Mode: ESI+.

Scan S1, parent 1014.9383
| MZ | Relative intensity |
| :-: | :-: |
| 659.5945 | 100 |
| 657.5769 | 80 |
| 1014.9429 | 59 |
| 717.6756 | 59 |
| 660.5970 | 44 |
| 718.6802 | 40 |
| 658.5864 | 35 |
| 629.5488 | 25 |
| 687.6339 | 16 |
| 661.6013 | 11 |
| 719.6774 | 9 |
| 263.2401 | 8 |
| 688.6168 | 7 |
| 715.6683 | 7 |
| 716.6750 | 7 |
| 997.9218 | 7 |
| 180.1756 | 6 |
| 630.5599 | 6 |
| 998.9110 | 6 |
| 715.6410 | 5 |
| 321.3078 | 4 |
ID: [M+NH4]+ of TG 62:3, C65H120O6 (rule-based lipid annotation). RT 683 s. Collision energy 20.
Annotated peaks: m/z 180.1756 C12H22N+; m/z 629.5488 C41H73O4+; m/z 658.5864 C43H78O4+•; m/z 659.5945 C43H79O4+; m/z 716.6750 C43H90NO6+; m/z 717.6756 C47H89O4+; m/z 997.9218 C65H121O6+; m/z 998.9110 C64H120NO6+; m/z 1014.9429 C65H124NO6+ precursor

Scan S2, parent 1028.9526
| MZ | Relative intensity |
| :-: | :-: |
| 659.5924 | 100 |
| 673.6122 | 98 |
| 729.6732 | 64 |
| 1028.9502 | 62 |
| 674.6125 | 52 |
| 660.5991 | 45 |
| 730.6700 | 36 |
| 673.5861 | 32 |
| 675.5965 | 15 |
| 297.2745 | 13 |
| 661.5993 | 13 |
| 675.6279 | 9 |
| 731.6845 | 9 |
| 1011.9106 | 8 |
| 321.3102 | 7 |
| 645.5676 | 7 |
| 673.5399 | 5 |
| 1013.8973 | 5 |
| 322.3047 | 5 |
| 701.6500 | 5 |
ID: Unknown. RT 683 s. Collision energy 20.

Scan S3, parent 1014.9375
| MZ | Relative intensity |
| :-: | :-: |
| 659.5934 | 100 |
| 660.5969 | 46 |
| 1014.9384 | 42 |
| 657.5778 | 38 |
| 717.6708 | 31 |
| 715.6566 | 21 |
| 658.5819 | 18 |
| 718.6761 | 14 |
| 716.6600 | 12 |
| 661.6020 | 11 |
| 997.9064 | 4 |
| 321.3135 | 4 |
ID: triacylglycerol; TG 62:3; C65H120O6; [M+NH4]+. RT 675 s. Collision energy 20.
Annotated peaks: m/z 321.3135 C22H41O+; m/z 657.5778 C43H77O4+; m/z 659.5934 C43H79O4+; m/z 715.6566 C47H87O4+; m/z 1014.9384 C65H124NO6+ precursor

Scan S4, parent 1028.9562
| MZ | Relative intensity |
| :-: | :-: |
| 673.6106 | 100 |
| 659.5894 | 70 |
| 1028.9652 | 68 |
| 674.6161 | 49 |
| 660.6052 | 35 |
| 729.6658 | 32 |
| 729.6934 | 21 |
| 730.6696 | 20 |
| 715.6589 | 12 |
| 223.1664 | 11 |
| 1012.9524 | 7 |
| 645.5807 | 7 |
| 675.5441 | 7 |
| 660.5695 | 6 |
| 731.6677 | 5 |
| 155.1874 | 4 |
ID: The ion is C66H126NO6+. Likely class: Glycerolipids. Confidence 0.99. RT 682 s. Collision energy 20.
Annotated peaks: m/z 645.5807 C42H77O4+; m/z 660.6052 C43H80O4+•; m/z 673.6106 C44H81O4+; m/z 715.6589 C47H87O4+; m/z 729.6658 C47H87NO4+•; m/z 729.6934 C45H93O6+; m/z 730.6696 C47H88NO4+; m/z 1028.9652 C66H126NO6+ precursor

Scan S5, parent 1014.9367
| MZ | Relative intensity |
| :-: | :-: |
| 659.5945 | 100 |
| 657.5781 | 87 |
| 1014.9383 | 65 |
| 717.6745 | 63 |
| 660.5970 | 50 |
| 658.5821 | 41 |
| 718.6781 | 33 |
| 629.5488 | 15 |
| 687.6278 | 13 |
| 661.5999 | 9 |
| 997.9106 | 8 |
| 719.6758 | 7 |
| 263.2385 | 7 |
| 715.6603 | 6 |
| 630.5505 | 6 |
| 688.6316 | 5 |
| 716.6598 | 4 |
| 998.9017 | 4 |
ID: Lipid: TG 62:3 (C65H120O6, [M+NH4]+). Sum composition; the individual chains are not resolved. RT 679 s. Collision energy 20.
Annotated peaks: m/z 263.2385 C18H31O+; m/z 629.5488 C41H73O4+; m/z 657.5781 C43H77O4+; m/z 659.5945 C43H79O4+; m/z 687.6278 C45H83O4+; m/z 715.6603 C47H87O4+; m/z 717.6745 C47H89O4+; m/z 997.9106 C65H121O6+; m/z 1014.9383 C65H124NO6+ precursor

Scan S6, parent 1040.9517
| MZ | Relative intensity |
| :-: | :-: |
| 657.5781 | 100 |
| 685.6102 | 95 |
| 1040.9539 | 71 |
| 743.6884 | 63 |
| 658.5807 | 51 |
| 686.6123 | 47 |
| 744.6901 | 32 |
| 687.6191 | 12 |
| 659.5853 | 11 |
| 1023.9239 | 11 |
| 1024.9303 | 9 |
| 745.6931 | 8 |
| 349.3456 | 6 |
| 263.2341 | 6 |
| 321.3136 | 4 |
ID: The ion is C67H126NO6+. Confidence 1.00. RT 677 s. Collision energy 20.
Annotated peaks: m/z 321.3136 C22H41O+; m/z 349.3456 C24H45O+; m/z 657.5781 C43H77O4+; m/z 658.5807 C42H76NO4+; m/z 685.6102 C45H81O4+; m/z 687.6191 C44H81NO4+•; m/z 743.6884 C49H91O4+; m/z 744.6901 C48H90NO4+; m/z 1024.9303 C66H122NO6+; m/z 1040.9539 C67H126NO6+ precursor

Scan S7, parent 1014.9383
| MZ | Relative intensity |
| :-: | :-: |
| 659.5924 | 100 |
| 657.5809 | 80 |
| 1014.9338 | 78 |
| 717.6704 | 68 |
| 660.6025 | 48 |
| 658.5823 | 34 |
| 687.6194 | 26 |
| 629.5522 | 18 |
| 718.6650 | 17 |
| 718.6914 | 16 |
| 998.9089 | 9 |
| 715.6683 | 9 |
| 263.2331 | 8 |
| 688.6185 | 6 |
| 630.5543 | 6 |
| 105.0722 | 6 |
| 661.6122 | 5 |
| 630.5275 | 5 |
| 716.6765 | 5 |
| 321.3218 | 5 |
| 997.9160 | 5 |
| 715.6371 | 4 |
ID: Level 4: C65H124NO6+. RT 683 s. Collision energy 20.
Annotated peaks: m/z 629.5522 C41H73O4+; m/z 657.5809 C43H77O4+; m/z 660.6025 C43H80O4+•; m/z 661.6122 C43H81O4+; m/z 687.6194 C44H81NO4+•; m/z 716.6765 C43H90NO6+; m/z 997.9160 C65H121O6+; m/z 998.9089 C64H120NO6+; m/z 1014.9338 C65H124NO6+ precursor

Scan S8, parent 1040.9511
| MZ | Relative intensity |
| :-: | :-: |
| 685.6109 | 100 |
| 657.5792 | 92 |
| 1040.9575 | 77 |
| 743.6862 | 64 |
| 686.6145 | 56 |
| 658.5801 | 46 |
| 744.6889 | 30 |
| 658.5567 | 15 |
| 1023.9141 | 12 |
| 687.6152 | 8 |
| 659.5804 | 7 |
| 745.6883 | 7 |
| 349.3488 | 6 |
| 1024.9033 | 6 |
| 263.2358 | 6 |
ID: The ion is C67H126NO6+. Likely class: Glycerolipids. Confidence 1.00. RT 682 s. Collision energy 20.
Annotated peaks: m/z 263.2358 C18H31O+; m/z 657.5792 C43H77O4+; m/z 658.5567 C42H74O5+•; m/z 685.6109 C45H81O4+; m/z 1040.9575 C67H126NO6+ precursor

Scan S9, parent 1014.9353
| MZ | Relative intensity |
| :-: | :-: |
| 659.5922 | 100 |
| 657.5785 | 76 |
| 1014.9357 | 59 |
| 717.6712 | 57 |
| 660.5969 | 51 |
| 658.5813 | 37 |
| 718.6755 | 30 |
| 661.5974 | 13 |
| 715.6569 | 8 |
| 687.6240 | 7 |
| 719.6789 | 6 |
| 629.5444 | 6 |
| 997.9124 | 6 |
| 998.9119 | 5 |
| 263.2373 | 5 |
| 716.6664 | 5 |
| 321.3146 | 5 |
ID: Level 3: TG 62:3 | C65H120O6 | [M+NH4]+. RT 677 s. Collision energy 20.
Annotated peaks: m/z 263.2373 C18H31O+; m/z 321.3146 C22H41O+; m/z 657.5785 C43H77O4+; m/z 715.6569 C47H87O4+; m/z 717.6712 C47H89O4+; m/z 997.9124 C65H121O6+; m/z 998.9119 C64H120NO6+; m/z 1014.9357 C65H124NO6+ precursor

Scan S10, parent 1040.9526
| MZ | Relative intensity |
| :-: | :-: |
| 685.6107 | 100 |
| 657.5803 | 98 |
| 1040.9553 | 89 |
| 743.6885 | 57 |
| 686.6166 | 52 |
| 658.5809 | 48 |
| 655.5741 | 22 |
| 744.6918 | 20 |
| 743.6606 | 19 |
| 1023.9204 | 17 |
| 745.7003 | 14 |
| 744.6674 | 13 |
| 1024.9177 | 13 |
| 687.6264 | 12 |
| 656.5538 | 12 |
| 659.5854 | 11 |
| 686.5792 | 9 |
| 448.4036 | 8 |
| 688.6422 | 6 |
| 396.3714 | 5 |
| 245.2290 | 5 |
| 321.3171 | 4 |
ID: The ion is C67H126NO6+. Likely class: Glycerolipids. Confidence 1.00. RT 683 s. Collision energy 20.
Annotated peaks: m/z 321.3171 C22H41O+; m/z 657.5803 C43H77O4+; m/z 685.6107 C45H81O4+; m/z 686.6166 C45H82O4+•; m/z 687.6264 C45H83O4+; m/z 688.6422 C41H86NO6+; m/z 743.6885 C49H91O4+; m/z 744.6674 C48H88O5+•; m/z 1040.9553 C67H126NO6+ precursor

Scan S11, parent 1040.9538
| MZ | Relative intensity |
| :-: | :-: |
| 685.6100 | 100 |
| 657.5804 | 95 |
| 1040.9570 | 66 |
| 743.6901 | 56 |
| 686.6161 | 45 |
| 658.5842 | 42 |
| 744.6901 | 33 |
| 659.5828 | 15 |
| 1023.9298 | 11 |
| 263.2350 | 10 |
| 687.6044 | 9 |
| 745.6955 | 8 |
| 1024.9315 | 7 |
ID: The ion is C67H126NO6+. Likely class: Glycerolipids. Confidence 1.00. RT 681 s. Collision energy 20.
Annotated peaks: m/z 657.5804 C43H77O4+; m/z 659.5828 C42H77NO4+•; m/z 685.6100 C45H81O4+; m/z 743.6901 C49H91O4+; m/z 744.6901 C48H90NO4+; m/z 1023.9298 C67H123O6+; m/z 1024.9315 C66H122NO6+; m/z 1040.9570 C67H126NO6+ precursor

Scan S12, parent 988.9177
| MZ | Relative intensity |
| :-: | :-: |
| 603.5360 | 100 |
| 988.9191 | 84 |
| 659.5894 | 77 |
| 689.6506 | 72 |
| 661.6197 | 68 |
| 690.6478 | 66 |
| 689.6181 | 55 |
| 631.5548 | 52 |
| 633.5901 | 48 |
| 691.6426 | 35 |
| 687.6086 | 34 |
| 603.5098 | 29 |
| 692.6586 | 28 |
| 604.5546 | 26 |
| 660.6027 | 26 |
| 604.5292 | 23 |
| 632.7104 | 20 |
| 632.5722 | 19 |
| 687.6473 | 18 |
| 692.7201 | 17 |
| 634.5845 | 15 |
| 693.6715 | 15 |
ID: Precursor ion composition C63H122NO6+; no structure assigned. RT 677 s. Collision energy 20.
Annotated peaks: m/z 603.5360 C39H71O4+; m/z 604.5292 C38H70NO4+; m/z 604.5546 C35H74NO6+; m/z 631.5548 C40H73NO4+•; m/z 632.5722 C41H76O4+•; m/z 632.7104 C44H90N+; m/z 660.6027 C43H80O4+•; m/z 687.6473 C42H87O6+; m/z 692.6586 C44H86NO4+; m/z 692.7201 C50H92+•; m/z 693.6715 C45H89O4+; m/z 988.9191 C63H122NO6+ precursor

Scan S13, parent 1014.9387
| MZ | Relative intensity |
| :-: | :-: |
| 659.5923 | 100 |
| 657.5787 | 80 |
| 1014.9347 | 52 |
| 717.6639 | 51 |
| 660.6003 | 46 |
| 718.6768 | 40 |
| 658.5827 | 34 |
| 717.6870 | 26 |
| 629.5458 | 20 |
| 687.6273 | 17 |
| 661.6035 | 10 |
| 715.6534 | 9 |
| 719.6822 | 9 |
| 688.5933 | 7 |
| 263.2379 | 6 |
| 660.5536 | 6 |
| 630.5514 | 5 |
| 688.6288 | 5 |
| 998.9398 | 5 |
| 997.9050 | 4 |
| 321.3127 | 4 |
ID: Precursor ion composition C65H124NO6+; no structure assigned. RT 681 s. Collision energy 20.
Annotated peaks: m/z 263.2379 C18H31O+; m/z 657.5787 C43H77O4+; m/z 660.5536 C41H74NO5+; m/z 687.6273 C45H83O4+; m/z 717.6639 C46H87NO4+•; m/z 1014.9347 C65H124NO6+ precursor

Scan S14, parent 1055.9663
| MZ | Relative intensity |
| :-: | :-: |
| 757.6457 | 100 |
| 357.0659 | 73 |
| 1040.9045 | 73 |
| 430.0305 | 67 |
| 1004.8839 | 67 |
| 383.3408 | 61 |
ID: No annotation. RT 679 s. Collision energy 20.

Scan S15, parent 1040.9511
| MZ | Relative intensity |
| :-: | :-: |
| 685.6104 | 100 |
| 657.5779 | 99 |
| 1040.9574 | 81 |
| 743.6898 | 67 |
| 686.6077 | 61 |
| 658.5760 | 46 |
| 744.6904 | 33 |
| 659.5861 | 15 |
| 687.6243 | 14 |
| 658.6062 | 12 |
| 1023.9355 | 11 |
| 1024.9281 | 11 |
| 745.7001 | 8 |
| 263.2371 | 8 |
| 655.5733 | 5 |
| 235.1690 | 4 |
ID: The ion is C67H126NO6+. Likely class: Glycerolipids. Confidence 1.00. RT 682 s. Collision energy 20.
Annotated peaks: m/z 235.1690 C15H23O2+; m/z 263.2371 C18H31O+; m/z 657.5779 C43H77O4+; m/z 658.5760 C42H76NO4+; m/z 659.5861 C42H77NO4+•; m/z 685.6104 C45H81O4+; m/z 686.6077 C44H80NO4+; m/z 743.6898 C49H91O4+; m/z 1023.9355 C67H123O6+; m/z 1024.9281 C66H122NO6+; m/z 1040.9574 C67H126NO6+ precursor

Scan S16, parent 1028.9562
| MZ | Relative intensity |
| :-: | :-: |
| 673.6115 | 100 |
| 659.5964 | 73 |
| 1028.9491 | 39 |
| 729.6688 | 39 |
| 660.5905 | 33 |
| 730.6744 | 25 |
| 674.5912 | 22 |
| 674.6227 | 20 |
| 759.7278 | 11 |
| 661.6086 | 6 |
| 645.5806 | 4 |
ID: The ion is C66H126NO6+. Likely class: Glycerolipids. Confidence 0.99. RT 682 s. Collision energy 20.
Annotated peaks: m/z 645.5806 C42H77O4+; m/z 659.5964 C43H79O4+; m/z 660.5905 C42H78NO4+; m/z 673.6115 C44H81O4+; m/z 674.6227 C44H82O4+•; m/z 730.6744 C47H88NO4+; m/z 1028.9491 C66H126NO6+ precursor

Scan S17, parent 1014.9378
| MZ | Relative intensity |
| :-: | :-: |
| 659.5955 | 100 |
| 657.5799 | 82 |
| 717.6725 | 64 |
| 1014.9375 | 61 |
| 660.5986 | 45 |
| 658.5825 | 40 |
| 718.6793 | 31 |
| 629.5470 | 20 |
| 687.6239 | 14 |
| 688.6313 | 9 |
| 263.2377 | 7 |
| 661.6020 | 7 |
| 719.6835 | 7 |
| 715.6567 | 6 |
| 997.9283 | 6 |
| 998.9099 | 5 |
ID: [M+NH4]+ of TG 62:3, C65H120O6 (rule-based lipid annotation). Sum composition; the individual chains are not resolved. RT 680 s. Collision energy 20.
Annotated peaks: m/z 263.2377 C18H31O+; m/z 629.5470 C41H73O4+; m/z 657.5799 C43H77O4+; m/z 659.5955 C43H79O4+; m/z 715.6567 C47H87O4+; m/z 717.6725 C47H89O4+; m/z 998.9099 C64H120NO6+; m/z 1014.9375 C65H124NO6+ precursor

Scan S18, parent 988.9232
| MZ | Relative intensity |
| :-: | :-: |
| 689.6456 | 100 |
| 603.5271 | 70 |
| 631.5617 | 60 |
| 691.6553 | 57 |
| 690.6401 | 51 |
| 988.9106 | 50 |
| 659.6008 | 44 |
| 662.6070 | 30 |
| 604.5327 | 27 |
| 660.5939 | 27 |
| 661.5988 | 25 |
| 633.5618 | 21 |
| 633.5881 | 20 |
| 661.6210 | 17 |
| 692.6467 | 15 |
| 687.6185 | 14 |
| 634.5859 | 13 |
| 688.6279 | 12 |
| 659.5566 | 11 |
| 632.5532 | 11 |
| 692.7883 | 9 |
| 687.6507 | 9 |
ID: The ion is C63H122NO6+. Likely class: Glycerolipids. Confidence 0.98. RT 676 s. Collision energy 20.
Annotated peaks: m/z 659.6008 C43H79O4+; m/z 660.5939 C42H78NO4+; m/z 661.5988 C42H79NO4+•; m/z 662.6070 C42H80NO4+; m/z 687.6185 C44H81NO4+•; m/z 687.6507 C42H87O6+; m/z 688.6279 C44H82NO4+; m/z 689.6456 C45H85O4+; m/z 690.6401 C44H84NO4+

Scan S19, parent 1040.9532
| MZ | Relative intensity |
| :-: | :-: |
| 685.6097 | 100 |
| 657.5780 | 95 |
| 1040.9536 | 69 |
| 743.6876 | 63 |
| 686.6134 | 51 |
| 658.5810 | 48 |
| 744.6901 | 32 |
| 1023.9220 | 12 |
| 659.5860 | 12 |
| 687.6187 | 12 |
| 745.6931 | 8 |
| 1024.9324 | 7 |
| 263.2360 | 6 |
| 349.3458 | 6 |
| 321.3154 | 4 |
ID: The ion is C67H126NO6+. Likely class: Glycerolipids. Confidence 1.00. RT 674 s. Collision energy 20.
Annotated peaks: m/z 263.2360 C18H31O+; m/z 321.3154 C22H41O+; m/z 349.3458 C24H45O+; m/z 657.5780 C43H77O4+; m/z 658.5810 C42H76NO4+; m/z 685.6097 C45H81O4+; m/z 743.6876 C49H91O4+; m/z 744.6901 C48H90NO4+; m/z 1024.9324 C66H122NO6+; m/z 1040.9536 C67H126NO6+ precursor

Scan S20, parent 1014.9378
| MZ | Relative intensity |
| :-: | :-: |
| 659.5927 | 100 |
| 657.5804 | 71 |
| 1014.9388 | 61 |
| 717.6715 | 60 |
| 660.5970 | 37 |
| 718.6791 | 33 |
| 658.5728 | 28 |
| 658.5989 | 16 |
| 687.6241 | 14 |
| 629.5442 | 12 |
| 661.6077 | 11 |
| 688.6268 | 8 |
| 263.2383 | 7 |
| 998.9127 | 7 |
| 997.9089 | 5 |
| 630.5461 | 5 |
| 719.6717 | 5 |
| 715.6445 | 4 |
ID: [M+NH4]+ of TG 62:3, C65H120O6 (rule-based lipid annotation). RT 681 s. Collision energy 20.
Annotated peaks: m/z 263.2383 C18H31O+; m/z 657.5804 C43H77O4+; m/z 658.5989 C39H80NO6+; m/z 688.6268 C44H82NO4+; m/z 717.6715 C47H89O4+; m/z 998.9127 C64H120NO6+; m/z 1014.9388 C65H124NO6+ precursor

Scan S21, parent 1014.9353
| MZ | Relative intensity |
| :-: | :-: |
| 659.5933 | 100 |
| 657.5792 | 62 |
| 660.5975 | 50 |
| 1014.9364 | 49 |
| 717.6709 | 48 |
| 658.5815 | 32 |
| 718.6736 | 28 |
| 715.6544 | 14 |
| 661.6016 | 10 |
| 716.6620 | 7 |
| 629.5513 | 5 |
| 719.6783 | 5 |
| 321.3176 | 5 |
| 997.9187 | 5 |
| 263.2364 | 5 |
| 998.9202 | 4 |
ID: The ion is C65H124NO6+. Confidence 1.00. RT 677 s. Collision energy 20.
Annotated peaks: m/z 263.2364 C18H31O+; m/z 629.5513 C41H73O4+; m/z 657.5792 C43H77O4+; m/z 659.5933 C43H79O4+; m/z 718.6736 C46H88NO4+; m/z 997.9187 C65H121O6+; m/z 1014.9364 C65H124NO6+ precursor

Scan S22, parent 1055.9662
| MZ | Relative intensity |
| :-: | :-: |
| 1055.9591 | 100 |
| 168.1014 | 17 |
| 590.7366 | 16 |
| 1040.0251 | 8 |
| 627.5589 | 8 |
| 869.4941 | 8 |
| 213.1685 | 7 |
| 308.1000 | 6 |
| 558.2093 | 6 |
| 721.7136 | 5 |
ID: No annotation. RT 676 s. Collision energy 20.

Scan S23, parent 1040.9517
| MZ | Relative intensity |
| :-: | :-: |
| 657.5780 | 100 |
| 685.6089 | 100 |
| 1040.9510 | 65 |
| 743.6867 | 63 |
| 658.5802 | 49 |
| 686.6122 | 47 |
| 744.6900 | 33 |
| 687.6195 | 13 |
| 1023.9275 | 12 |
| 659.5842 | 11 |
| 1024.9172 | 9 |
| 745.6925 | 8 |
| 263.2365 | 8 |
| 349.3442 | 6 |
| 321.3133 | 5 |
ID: The ion is C67H126NO6+. Likely class: Glycerolipids. Confidence 1.00. RT 676 s. Collision energy 20.
Annotated peaks: m/z 263.2365 C18H31O+; m/z 321.3133 C22H41O+; m/z 657.5780 C43H77O4+; m/z 685.6089 C45H81O4+; m/z 687.6195 C44H81NO4+•; m/z 743.6867 C49H91O4+; m/z 744.6900 C48H90NO4+; m/z 1023.9275 C67H123O6+; m/z 1040.9510 C67H126NO6+ precursor

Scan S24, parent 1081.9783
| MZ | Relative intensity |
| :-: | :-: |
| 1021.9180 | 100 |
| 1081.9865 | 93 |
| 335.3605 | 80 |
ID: The ion is C69H129N2O6+. Another ion of the same compound would help confirm this. Confidence 0.97. RT 678 s. Collision energy 20.
Annotated peaks: m/z 1021.9180 C67H121O6+; m/z 1081.9865 C69H129N2O6+ precursor

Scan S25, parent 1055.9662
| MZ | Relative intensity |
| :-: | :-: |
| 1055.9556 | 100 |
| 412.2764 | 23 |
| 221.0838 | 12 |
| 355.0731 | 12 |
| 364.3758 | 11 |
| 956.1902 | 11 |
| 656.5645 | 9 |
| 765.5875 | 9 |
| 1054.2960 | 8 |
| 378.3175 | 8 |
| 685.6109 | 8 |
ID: The ion is C67H127N2O6+. Another ion of the same compound would help confirm this. Confidence 0.98. RT 675 s. Collision energy 20.
Annotated peaks: m/z 221.0838 C15H11NO+•; m/z 378.3175 C27H40N+; m/z 412.2764 C30H36O+•; m/z 656.5645 C42H74NO4+

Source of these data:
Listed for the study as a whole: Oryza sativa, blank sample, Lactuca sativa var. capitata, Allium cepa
Acquired on: Waters Xevo G2 Q-Tof
Sample: organism: Brassica napus; tissue: seed
Title: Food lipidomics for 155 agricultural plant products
